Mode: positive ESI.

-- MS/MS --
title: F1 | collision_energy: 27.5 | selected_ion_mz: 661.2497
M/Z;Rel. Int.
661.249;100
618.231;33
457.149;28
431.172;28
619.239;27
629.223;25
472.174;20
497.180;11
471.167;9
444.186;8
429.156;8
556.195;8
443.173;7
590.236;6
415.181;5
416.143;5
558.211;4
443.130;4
Unassigned.

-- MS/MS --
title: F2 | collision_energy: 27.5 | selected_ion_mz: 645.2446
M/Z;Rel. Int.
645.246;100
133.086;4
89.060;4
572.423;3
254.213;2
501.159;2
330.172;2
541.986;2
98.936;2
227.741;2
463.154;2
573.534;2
Unknown.

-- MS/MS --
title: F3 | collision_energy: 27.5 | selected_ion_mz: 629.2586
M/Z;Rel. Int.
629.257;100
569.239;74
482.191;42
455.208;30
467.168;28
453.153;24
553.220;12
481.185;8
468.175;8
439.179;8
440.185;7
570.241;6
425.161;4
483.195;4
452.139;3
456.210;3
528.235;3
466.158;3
Unknown.

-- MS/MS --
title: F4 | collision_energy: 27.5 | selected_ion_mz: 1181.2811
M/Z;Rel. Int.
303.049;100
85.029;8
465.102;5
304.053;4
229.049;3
Unknown.

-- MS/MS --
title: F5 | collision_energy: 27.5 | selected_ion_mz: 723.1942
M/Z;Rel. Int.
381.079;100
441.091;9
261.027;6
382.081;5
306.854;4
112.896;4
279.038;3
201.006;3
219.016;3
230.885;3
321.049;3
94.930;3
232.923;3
Not annotated.

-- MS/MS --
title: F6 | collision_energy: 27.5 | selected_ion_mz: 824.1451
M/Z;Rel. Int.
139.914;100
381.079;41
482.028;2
Not annotated.

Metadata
Source given for the study: Coriandrum sativum
Acquired on: Q Exactive
Data set: Reference metabolome of Coriandrum sativum, several tissues, redundant spectra removed
